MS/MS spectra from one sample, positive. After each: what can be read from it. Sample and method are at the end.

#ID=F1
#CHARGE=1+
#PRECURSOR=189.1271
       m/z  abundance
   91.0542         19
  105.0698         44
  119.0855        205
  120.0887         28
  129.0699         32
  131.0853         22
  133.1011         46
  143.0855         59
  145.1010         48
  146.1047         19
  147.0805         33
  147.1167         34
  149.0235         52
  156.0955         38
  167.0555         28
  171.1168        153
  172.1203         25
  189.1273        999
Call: Composition C13H17O+; not identified further. Confidence 1.00. Elutes at 5.6 min.
Peaks:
  91.0542 = C7H7+ (loss of C6H10O)
  105.0698 = C8H9+ (loss of C5H8O)
  119.0855 = C9H11+ (loss of C4H6O)
  129.0699 = C10H9+ (loss of C3H8O)
  131.0853 = C10H11+ (loss of C3H6O)
  133.1011 = C10H13+ (loss of C3H4O)
  143.0855 = C11H11+ (loss of C2H6O)
  145.1010 = C11H13+ (loss of C2H4O)
  147.0805 = C10H11O+ (loss of C3H6)
  147.1167 = C11H15+ (loss of C2H2O)
  171.1168 = C13H15+ (loss of H2O)
  189.1273 = precursor

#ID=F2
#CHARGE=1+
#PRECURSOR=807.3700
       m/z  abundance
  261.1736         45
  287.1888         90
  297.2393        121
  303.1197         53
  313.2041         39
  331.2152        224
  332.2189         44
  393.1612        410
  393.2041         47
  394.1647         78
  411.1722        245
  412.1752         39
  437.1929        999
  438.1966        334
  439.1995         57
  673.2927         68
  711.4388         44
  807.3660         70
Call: Not annotated. Elutes at 5.7 min.

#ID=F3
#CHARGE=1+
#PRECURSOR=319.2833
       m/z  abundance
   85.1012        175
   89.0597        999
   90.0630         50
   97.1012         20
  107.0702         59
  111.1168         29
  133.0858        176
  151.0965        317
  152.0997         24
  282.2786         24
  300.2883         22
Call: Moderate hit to Triethylene Glycol Monododecyl Ether, CCCCCCCCCCCCOCCOCCOCCO; C18H38O4 as [M+H]+. The formula is firmer than the structure. Chain isomers are possible. Elutes at 5.7 min.
Peaks:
  85.1012 = C6H13+
  97.1012 = C7H13+
  107.0702 = C4H11O3+
  111.1168 = C8H15+
  151.0965 = C6H15O4+ (loss of C12H24)

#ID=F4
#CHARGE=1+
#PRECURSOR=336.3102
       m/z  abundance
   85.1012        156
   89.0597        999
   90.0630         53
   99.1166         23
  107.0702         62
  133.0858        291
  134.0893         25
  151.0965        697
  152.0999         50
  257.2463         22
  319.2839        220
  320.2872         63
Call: Triethylene Glycol Monododecyl Ether, CCCCCCCCCCCCOCCOCCOCCO or a close isomer (C18H38O4, [M+NH4]+). Class: Organooxygen compounds. Confidence 0.95. Elutes at 5.7 min.
Ranked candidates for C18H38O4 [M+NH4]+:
  Triethylene Glycol Monododecyl Ether, CCCCCCCCCCCCOCCOCCOCCO, p=0.36
  2-[2-[2-(10-methylundecoxy)ethoxy]ethoxy]ethanol, CC(C)CCCCCCCCCOCCOCCOCCO, p=0.06
  2-[2-[2-(3-methylundecoxy)ethoxy]ethoxy]ethanol, CCCCCCCCC(C)CCOCCOCCOCCO, p=0.05
  2-[2-[2-(9-methylundecoxy)ethoxy]ethoxy]ethanol, CCC(C)CCCCCCCCOCCOCCOCCO, p=0.04
  2-[2-[2-(5-methylundecoxy)ethoxy]ethoxy]ethanol, CCCCCCC(C)CCCCOCCOCCOCCO, p=0.03
  not listed, p=0.46
Peaks:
  85.1012 = C6H13+
  107.0702 = C4H11O3+
  151.0965 = C6H15O4+ (loss of C12H27N)
  319.2839 = C18H39O4+ (loss of NH3)

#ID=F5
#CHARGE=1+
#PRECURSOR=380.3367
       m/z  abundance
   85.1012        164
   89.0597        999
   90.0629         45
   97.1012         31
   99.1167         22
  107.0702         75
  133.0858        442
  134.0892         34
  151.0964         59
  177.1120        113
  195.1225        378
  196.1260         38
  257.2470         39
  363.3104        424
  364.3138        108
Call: 3,6,9,12-Tetraoxatetracosan-1-ol, CCCCCCCCCCCCOCCOCCOCCOCCO or a close isomer (C20H42O5, [M+NH4]+). Class: Organooxygen compounds. Confidence 0.90. Elutes at 5.7 min.
Ranked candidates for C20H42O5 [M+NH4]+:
  3,6,9,12-Tetraoxatetracosan-1-ol, CCCCCCCCCCCCOCCOCCOCCOCCO, p=0.41
  2-[2-[2-[2-(3-methylundecoxy)ethoxy]ethoxy]ethoxy]ethanol, CCCCCCCCC(C)CCOCCOCCOCCOCCO, p=0.06
  not listed, p=0.53
Peaks:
  85.1012 = C6H13+
  107.0702 = C4H11O3+
  151.0964 = C6H15O4+
  195.1225 = C8H19O5+ (loss of C12H27N)
  363.3104 = C20H43O5+ (loss of NH3)

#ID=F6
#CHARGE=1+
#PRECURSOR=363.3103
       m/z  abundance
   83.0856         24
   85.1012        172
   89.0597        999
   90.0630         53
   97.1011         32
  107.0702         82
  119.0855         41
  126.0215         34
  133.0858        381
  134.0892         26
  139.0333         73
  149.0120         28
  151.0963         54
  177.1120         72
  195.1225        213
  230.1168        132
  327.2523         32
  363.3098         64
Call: Composition C20H43O5+; not identified further. Class: Organooxygen compounds. Confidence 1.00. May be an in-source fragment of F5. Elutes at 5.7 min.
Peaks:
  85.1012 = C6H13+
  107.0702 = C4H11O3+
  119.0855 = C9H11+
  151.0963 = C6H15O4+
  195.1225 = C8H19O5+ (loss of C12H24)
  363.3098 = precursor

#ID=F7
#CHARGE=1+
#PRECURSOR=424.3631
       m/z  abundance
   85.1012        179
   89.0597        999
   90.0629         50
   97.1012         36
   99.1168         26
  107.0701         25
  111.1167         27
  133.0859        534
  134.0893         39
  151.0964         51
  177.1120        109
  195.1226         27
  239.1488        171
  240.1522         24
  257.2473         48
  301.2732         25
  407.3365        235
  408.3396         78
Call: Laureth-5, CCCCCCCCCCCCOCCOCCOCCOCCOCCO or a close isomer (C22H46O6, [M+NH4]+). Class: Organooxygen compounds. Confidence 0.95. Elutes at 5.8 min.
Ranked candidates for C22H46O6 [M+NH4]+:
  Laureth-5, CCCCCCCCCCCCOCCOCCOCCOCCOCCO, p=0.41
  not listed, p=0.59
Peaks:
  85.1012 = C6H13+
  151.0964 = C6H15O4+
  239.1488 = C10H23O6+ (loss of C12H27N)
  407.3365 = C22H47O6+ (loss of NH3)

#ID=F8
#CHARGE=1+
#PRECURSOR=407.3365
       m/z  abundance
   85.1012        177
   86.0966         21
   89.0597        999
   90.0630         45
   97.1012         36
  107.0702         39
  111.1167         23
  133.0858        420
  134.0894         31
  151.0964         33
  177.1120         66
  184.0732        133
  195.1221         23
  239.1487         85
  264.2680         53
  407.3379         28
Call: Tentative: Laureth-5 (C22H46O6, [M+H]+), CCCCCCCCCCCCOCCOCCOCCOCCOCCO, or a close isomer. Branching and double-bond position are not determined by this spectrum. Class: Organooxygen compounds. Possibly an in-source product of F7. Elutes at 5.8 min.
Peaks:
  85.1012 = C6H13+
  97.1012 = C7H13+
  111.1167 = C8H15+
  151.0964 = C6H15O4+
  195.1221 = C8H19O5+
  239.1487 = C10H23O6+ (loss of C12H24)
  407.3379 = precursor

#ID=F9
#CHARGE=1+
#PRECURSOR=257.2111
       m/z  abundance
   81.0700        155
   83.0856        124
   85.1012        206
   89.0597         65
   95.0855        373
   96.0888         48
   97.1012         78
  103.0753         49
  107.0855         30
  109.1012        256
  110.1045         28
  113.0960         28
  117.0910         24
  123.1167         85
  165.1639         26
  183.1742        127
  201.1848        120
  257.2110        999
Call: Composition C15H29O3+; not identified further. Confidence 1.00. Elutes at 5.8 min.
Peaks:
  81.0700 = C6H9+ (loss of C9H20O3)
  83.0856 = C6H11+ (loss of C9H18O3)
  85.1012 = C6H13+ (loss of C9H16O3)
  95.0855 = C7H11+ (loss of C8H18O3)
  97.1012 = C7H13+ (loss of C8H16O3)
  103.0753 = C5H11O2+ (loss of C10H18O)
  107.0855 = C8H11+ (loss of C7H18O3)
  109.1012 = C8H13+ (loss of C7H16O3)
  113.0960 = C7H13O+ (loss of C8H16O2)
  117.0910 = C6H13O2+ (loss of C9H16O)
  165.1639 = C12H21+ (loss of C3H8O3)
  183.1742 = C12H23O+ (loss of C3H6O2)
  201.1848 = C12H25O2+ (loss of C3H4O)
  257.2110 = precursor

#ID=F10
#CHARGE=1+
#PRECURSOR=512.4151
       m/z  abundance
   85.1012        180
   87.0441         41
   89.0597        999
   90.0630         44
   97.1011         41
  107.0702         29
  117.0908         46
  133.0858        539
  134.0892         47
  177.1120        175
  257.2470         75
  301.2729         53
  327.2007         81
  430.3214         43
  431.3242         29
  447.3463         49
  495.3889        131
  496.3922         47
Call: Level 3: related to the [M+NH4]+ ion of Polidocanol, CCCCCCCCCCCCOCCOCCOCCOCCOCCOCCOCCOCCOCCO, with -C4H8O2 (-88.0524 Da). Formula C26H54O8, [M+NH4]+. The scaffold is a hypothesis. Elutes at 5.8 min.
Peaks:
  85.1012 = C6H13+
  87.0441 = C4H7O2+
  89.0597 = C4H9O2+
  97.1011 = C7H13+
  107.0702 = C4H11O3+
  117.0908 = C6H13O2+
  133.0858 = C6H13O3+
  177.1120 = C8H17O4+
  257.2470 = C16H33O2+
  327.2007 = C14H31O8+ (loss of C12H27N)
  495.3889 = C26H55O8+ (loss of NH3)

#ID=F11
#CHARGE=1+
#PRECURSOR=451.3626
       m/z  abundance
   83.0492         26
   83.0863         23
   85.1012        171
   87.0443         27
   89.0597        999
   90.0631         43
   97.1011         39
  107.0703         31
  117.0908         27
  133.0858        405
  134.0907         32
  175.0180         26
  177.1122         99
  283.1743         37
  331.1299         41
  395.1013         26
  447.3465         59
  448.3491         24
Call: Composition C24H51O7+; not identified further. Class: Organooxygen compounds. Confidence 1.00. Elutes at 5.8 min.
Peaks:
  85.1012 = C6H13+

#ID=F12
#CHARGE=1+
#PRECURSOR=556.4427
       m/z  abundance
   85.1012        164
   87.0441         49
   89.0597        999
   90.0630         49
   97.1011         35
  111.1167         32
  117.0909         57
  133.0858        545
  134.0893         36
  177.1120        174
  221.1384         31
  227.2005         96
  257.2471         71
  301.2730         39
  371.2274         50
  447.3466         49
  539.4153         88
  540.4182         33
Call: Composition C28H62NO9+; not identified further. Class: Organooxygen compounds. Confidence 1.00. Elutes at 5.8 min.
Peaks:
  85.1012 = C6H13+
  87.0441 = C4H7O2+
  89.0597 = C4H9O2+
  117.0909 = C6H13O2+
  133.0858 = C6H13O3+
  177.1120 = C8H17O4+
  227.2005 = C14H27O2+
  257.2471 = C16H33O2+
  371.2274 = C16H35O9+ (loss of C12H27N)
  539.4153 = C28H59O9+ (loss of NH3)

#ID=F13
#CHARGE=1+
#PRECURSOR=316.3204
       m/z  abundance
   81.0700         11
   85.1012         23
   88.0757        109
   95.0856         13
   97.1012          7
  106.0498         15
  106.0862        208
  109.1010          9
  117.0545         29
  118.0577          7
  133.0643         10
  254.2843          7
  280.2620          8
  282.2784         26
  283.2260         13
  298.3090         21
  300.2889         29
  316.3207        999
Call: Composition C19H42NO2+; not identified further. Confidence 1.00. Elutes at 5.9 min.
Peaks:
  81.0700 = C6H9+
  85.1012 = C6H13+
  95.0856 = C7H11+
  109.1010 = C8H13+
  282.2784 = C18H36NO+ (loss of CH6O)
  298.3090 = C19H40NO+ (loss of H2O)
  300.2889 = C18H38NO2+ (loss of CH4)
  316.3207 = precursor

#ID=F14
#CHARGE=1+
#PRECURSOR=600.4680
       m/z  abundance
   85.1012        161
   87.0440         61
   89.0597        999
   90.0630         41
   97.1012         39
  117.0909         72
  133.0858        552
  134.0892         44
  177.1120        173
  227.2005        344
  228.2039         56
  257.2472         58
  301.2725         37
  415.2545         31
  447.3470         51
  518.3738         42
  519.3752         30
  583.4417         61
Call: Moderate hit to Polidocanol, CCCCCCCCCCCCOCCOCCOCCOCCOCCOCCOCCOCCOCCO; C30H62O10 as [M+NH4]+. The formula is firmer than the structure. Chain, branch and double-bond positions are not determined. Class: Organooxygen compounds. Elutes at 5.9 min.
Peaks:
  85.1012 = C6H13+
  87.0440 = C4H7O2+
  89.0597 = C4H9O2+
  97.1012 = C7H13+
  117.0909 = C6H13O2+
  133.0858 = C6H13O3+
  177.1120 = C8H17O4+
  257.2472 = C16H33O2+
  301.2725 = C18H37O3+
  415.2545 = C18H39O10+ (loss of C12H27N)
  583.4417 = C30H63O10+ (loss of NH3)

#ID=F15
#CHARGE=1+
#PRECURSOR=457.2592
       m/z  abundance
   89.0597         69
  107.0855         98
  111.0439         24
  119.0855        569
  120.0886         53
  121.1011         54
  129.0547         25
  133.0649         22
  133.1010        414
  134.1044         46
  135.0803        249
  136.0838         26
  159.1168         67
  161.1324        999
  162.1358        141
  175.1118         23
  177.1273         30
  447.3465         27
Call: Best ion formula, uncertain: C27H37O6+. This ion alone may not settle the call. Confidence 0.79. Elutes at 5.9 min.
Peaks:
  107.0855 = C8H11+
  119.0855 = C9H11+
  133.1010 = C10H13+
  135.0803 = C9H11O+
  159.1168 = C12H15+
  161.1324 = C12H17+

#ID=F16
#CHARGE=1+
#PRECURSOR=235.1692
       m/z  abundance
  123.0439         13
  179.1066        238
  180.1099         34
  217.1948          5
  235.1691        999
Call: C15H22O2, seen as [M+H]+; assigned to 3,5-Ditert-butyl-4-hydroxybenzaldehyde, CC(C)(C)c1cc(C=O)cc(C(C)(C)C)c1O. Confidence 0.91. Elutes at 6.0 min.
Ranked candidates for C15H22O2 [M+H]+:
  3,5-Ditert-butyl-4-hydroxybenzaldehyde, CC(C)(C)c1cc(C=O)cc(C(C)(C)C)c1O, p=0.91
  3,5-Di-tert-butylsalicylaldehyde, CC(C)(C)c1cc(C=O)c(O)c(C(C)(C)C)c1, p=0.05
  not listed, p=0.04
Peaks:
  123.0439 = C7H7O2+ (loss of C8H16)
  179.1066 = C11H15O2+ (loss of C4H8)
  235.1691 = precursor

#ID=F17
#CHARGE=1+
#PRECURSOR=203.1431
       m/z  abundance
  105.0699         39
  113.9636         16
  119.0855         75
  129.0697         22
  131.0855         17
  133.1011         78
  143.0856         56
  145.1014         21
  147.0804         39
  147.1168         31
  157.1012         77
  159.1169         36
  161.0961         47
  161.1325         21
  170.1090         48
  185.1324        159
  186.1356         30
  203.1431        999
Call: Composition C14H19O+; not identified further. Confidence 1.00. Elutes at 6.0 min.
Peaks:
  105.0699 = C8H9+ (loss of C6H10O)
  119.0855 = C9H11+ (loss of C5H8O)
  129.0697 = C10H9+ (loss of C4H10O)
  131.0855 = C10H11+ (loss of C4H8O)
  133.1011 = C10H13+ (loss of C4H6O)
  143.0856 = C11H11+ (loss of C3H8O)
  145.1014 = C11H13+ (loss of C3H6O)
  147.0804 = C10H11O+ (loss of C4H8)
  147.1168 = C11H15+ (loss of C3H4O)
  157.1012 = C12H13+ (loss of C2H6O)
  159.1169 = C12H15+ (loss of C2H4O)
  161.0961 = C11H13O+ (loss of C3H6)
  161.1325 = C12H17+ (loss of C2H2O)
  170.1090 = C13H14+•
  185.1324 = C14H17+ (loss of H2O)
  203.1431 = precursor

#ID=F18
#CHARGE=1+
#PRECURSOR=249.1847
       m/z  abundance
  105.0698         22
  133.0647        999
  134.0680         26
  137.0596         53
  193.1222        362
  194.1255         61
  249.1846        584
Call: C16H25O2+; most likely C16H24O2 as [M+H]+. No structure assigned. Confidence 0.94. Elutes at 6.0 min.
Ranked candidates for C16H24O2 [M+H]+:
  3',5'-Bis(tert-butyl)-4'-hydroxyacetophenone, CC(=O)c1cc(C(C)(C)C)c(O)c(C(C)(C)C)c1, p=0.41
  1-(3,5-dibutyl-4-hydroxyphenyl)ethanone, CCCCc1cc(C(C)=O)cc(CCCC)c1O, p=0.03
  not listed, p=0.56
Peaks:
  133.0647 = C9H9O+ (loss of C7H16O)
  137.0596 = C8H9O2+ (loss of C8H16)
  193.1222 = C12H17O2+ (loss of C4H8)
  249.1846 = precursor

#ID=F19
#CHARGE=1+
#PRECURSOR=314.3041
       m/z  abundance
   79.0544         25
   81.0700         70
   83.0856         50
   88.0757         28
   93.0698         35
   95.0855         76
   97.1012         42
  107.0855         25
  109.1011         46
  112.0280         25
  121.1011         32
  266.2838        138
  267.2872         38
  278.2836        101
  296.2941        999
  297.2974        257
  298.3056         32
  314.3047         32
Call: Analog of SPB 18:0;O; mass difference +27.9949, +CO. That gives C19H39NO2 ([M+H]+). Treat the relationship as a lead only. Elutes at 6.0 min.
Peaks:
  83.0856 = C6H11+
  97.1012 = C7H13+
  296.2941 = C19H38NO+ (loss of H2O)
  314.3047 = precursor

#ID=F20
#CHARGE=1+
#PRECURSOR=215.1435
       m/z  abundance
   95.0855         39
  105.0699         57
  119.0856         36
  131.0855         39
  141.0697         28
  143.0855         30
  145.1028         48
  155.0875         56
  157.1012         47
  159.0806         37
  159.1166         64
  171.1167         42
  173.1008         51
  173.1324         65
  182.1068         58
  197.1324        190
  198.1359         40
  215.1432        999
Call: Composition C15H19O+; not identified further. Confidence 1.00. Elutes at 6.0 min.
Peaks:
  95.0855 = C7H11+ (loss of C8H8O)
  105.0699 = C8H9+ (loss of C7H10O)
  119.0856 = C9H11+ (loss of C6H8O)
  131.0855 = C10H11+ (loss of C5H8O)
  141.0697 = C11H9+ (loss of C4H10O)
  143.0855 = C11H11+ (loss of C4H8O)
  157.1012 = C12H13+ (loss of C3H6O)
  159.0806 = C11H11O+ (loss of C4H8)
  159.1166 = C12H15+ (loss of C3H4O)
  171.1167 = C13H15+ (loss of C2H4O)
  173.1324 = C13H17+ (loss of C2H2O)
  197.1324 = C15H17+ (loss of H2O)
  215.1432 = precursor

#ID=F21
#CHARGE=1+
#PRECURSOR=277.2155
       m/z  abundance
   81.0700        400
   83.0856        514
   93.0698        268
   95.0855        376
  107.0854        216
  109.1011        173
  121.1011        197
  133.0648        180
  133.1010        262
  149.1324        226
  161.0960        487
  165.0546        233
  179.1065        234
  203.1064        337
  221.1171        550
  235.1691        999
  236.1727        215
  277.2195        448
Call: Composition C18H29O2+; not identified further. Confidence 1.00. Elutes at 6.0 min.
Peaks:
  81.0700 = C6H9+ (loss of C12H20O2)
  83.0856 = C6H11+ (loss of C12H18O2)
  93.0698 = C7H9+ (loss of C11H20O2)
  95.0855 = C7H11+ (loss of C11H18O2)
  107.0854 = C8H11+ (loss of C10H18O2)
  109.1011 = C8H13+ (loss of C10H16O2)
  133.0648 = C9H9O+ (loss of C9H20O)
  133.1010 = C10H13+ (loss of C8H16O2)
  149.1324 = C11H17+ (loss of C7H12O2)
  161.0960 = C11H13O+ (loss of C7H16O)
  179.1065 = C11H15O2+ (loss of C7H14)
  235.1691 = C15H23O2+ (loss of C3H6)

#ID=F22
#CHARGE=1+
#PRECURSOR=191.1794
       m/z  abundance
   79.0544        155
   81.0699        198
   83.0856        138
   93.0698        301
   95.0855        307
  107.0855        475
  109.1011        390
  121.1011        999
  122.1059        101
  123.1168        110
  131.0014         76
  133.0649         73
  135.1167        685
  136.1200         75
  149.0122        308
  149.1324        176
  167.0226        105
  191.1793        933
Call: Composition C14H23+; not identified further. Confidence 1.00. Elutes at 6.1 min.
Peaks:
  79.0544 = C6H7+ (loss of C8H16)
  81.0699 = C6H9+ (loss of C8H14)
  83.0856 = C6H11+ (loss of C8H12)
  93.0698 = C7H9+ (loss of C7H14)
  95.0855 = C7H11+ (loss of C7H12)
  107.0855 = C8H11+ (loss of C6H12)
  109.1011 = C8H13+ (loss of C6H10)
  135.1167 = C10H15+ (loss of C4H8)
  149.1324 = C11H17+ (loss of C3H6)
  191.1793 = precursor

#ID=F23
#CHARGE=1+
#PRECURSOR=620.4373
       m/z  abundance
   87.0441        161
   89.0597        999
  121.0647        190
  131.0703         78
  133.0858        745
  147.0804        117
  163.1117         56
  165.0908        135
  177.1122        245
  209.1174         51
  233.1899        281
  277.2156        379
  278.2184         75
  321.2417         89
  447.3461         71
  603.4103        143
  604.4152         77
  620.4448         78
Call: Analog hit: Nonoxynol-9 | CCCCCCCCCc1ccc(OCCOCCOCCOCCOCCOCCOCCOCCOCCO)cc1 | [M+NH4]+ | delta -14.0157 | -CH2. That gives C32H58O10 ([M+NH4]+). Probably one CH2 fewer (demethylated form or lower homolog); the site is not known. The scaffold is a hypothesis. Elutes at 6.1 min.
Peaks:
  87.0441 = C4H7O2+
  89.0597 = C4H9O2+
  121.0647 = C8H9O+
  131.0703 = C6H11O3+
  133.0858 = C6H13O3+
  147.0804 = C10H11O+
  163.1117 = C11H15O+
  165.0908 = C10H13O2+
  177.1122 = C8H17O4+
  209.1174 = C12H17O3+
  233.1899 = C16H25O+
  277.2156 = C18H29O2+
  321.2417 = C20H33O3+
  603.4103 = C32H59O10+ (loss of NH3)

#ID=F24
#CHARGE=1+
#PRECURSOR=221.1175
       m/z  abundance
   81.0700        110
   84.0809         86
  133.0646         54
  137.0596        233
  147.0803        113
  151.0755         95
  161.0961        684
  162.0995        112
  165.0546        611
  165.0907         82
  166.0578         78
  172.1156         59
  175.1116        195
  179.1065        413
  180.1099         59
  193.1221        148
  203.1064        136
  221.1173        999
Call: Precursor ion composition C13H17O3+; no structure assigned. Elutes at 6.1 min.
Peaks:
  81.0700 = C6H9+ (loss of C7H8O3)
  133.0646 = C9H9O+ (loss of C4H8O2)
  137.0596 = C8H9O2+ (loss of C5H8O)
  147.0803 = C10H11O+ (loss of C3H6O2)
  151.0755 = C9H11O2+ (loss of C4H6O)
  161.0961 = C11H13O+ (loss of C2H4O2)
  165.0546 = C9H9O3+ (loss of C4H8)
  165.0907 = C10H13O2+ (loss of C3H4O)
  175.1116 = C12H15O+ (loss of CH2O2)
  179.1065 = C11H15O2+ (loss of C2H2O)
  193.1221 = C12H17O2+ (loss of CO)
  203.1064 = C13H15O2+ (loss of H2O)
  221.1173 = precursor

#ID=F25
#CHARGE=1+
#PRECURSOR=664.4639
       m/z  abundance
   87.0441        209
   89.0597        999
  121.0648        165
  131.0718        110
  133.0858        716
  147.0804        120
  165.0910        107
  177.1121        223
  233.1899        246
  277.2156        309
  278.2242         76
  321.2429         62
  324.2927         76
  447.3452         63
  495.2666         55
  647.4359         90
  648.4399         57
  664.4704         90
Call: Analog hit: Nonoxynol-9 | CCCCCCCCCc1ccc(OCCOCCOCCOCCOCCOCCOCCOCCOCCO)cc1 | [M+NH4]+ | delta +30.0106 | +CH2O. Ion C34H66NO11+, neutral C34H62O11. Treat the relationship as a lead only. Elutes at 6.1 min.
Peaks:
  87.0441 = C4H7O2+
  89.0597 = C4H9O2+
  121.0648 = C8H9O+
  133.0858 = C6H13O3+
  147.0804 = C10H11O+
  165.0910 = C10H13O2+
  177.1121 = C8H17O4+
  277.2156 = C18H29O2+
  321.2429 = C20H33O3+
  647.4359 = C34H63O11+ (loss of NH3)
  664.4704 = precursor

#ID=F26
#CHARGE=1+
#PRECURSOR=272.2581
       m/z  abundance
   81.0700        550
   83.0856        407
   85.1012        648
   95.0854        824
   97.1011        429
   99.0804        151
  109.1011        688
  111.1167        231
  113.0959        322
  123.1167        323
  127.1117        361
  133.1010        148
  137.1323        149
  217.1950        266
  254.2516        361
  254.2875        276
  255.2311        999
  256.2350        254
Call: Composition C16H34NO2+; not identified further. Confidence 1.00. Elutes at 6.1 min.
Peaks:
  81.0700 = C6H9+ (loss of C10H25NO2)
  83.0856 = C6H11+ (loss of C10H23NO2)
  85.1012 = C6H13+ (loss of C10H21NO2)
  95.0854 = C7H11+ (loss of C9H23NO2)
  97.1011 = C7H13+ (loss of C9H21NO2)
  99.0804 = C6H11O+ (loss of C10H23NO)
  109.1011 = C8H13+ (loss of C8H21NO2)
  111.1167 = C8H15+ (loss of C8H19NO2)
  113.0959 = C7H13O+ (loss of C9H21NO)
  127.1117 = C8H15O+ (loss of C8H19NO)
  133.1010 = C10H13+ (loss of C6H21NO2)
  137.1323 = C10H17+ (loss of C6H17NO2)
  255.2311 = C16H31O2+ (loss of NH3)

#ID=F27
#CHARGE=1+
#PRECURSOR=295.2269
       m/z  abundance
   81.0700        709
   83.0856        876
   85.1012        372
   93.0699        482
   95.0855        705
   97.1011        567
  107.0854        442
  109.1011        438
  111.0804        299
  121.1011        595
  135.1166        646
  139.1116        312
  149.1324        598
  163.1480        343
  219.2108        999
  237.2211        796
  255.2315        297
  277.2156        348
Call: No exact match. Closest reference: Brassylic acid, O=C(O)CCCCCCCCCCCC(=O)O ([M+H-H2O]+ 227.1642), shifted by +68.0626 (+C5H8). Ion formula C18H31O3+. The link is tentative. Elutes at 6.1 min.
Peaks:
  81.0700 = C6H9+
  83.0856 = C6H11+
  85.1012 = C6H13+
  93.0699 = C7H9+
  95.0855 = C7H11+
  97.1011 = C7H13+ (loss of C11H18O3)
  107.0854 = C8H11+ (loss of C10H20O3)
  109.1011 = C8H13+ (loss of C10H18O3)
  111.0804 = C7H11O+ (loss of C11H20O2)
  135.1166 = C10H15+ (loss of C8H16O3)
  139.1116 = C9H15O+ (loss of C9H16O2)
  149.1324 = C11H17+ (loss of C7H14O3)
  163.1480 = C12H19+ (loss of C6H12O3)
  277.2156 = C18H29O2+ (loss of H2O)

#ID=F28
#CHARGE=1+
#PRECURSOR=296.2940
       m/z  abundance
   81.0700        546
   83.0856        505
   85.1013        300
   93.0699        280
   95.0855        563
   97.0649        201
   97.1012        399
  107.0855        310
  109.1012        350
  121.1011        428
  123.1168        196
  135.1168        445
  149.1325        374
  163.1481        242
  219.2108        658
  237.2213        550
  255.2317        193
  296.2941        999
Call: Best ion formula, uncertain: C19H38NO+. Confidence 0.76. Elutes at 6.1 min.
Peaks:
  81.0700 = C6H9+
  83.0856 = C6H11+
  85.1013 = C6H13+
  93.0699 = C7H9+
  95.0855 = C7H11+
  97.0649 = C6H9O+ (loss of C13H29N)
  97.1012 = C7H13+ (loss of C12H25NO)
  107.0855 = C8H11+ (loss of C11H27NO)
  109.1012 = C8H13+ (loss of C11H25NO)
  135.1168 = C10H15+ (loss of C9H23NO)
  149.1325 = C11H17+ (loss of C8H21NO)
  219.2108 = C16H27+ (loss of C3H11NO)
  237.2213 = C16H29O+ (loss of C3H9N)
  296.2941 = precursor

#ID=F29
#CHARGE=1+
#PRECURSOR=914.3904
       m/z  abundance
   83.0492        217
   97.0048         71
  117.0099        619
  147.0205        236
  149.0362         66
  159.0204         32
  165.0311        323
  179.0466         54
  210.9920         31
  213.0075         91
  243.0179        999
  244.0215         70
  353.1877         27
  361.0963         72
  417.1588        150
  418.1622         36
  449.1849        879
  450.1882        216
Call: Unknown. Elutes at 6.2 min.

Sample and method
The study covers: Homo sapiens, Propionibacterium acnes
Instrument: Q Exactive
Preparation in this study: Hair follicle extracts analysed by LC-MS/MS on a Q Exactive (untargeted); targeted detection on a triple quadrupole.
Data set: hair follicles propimycin detection
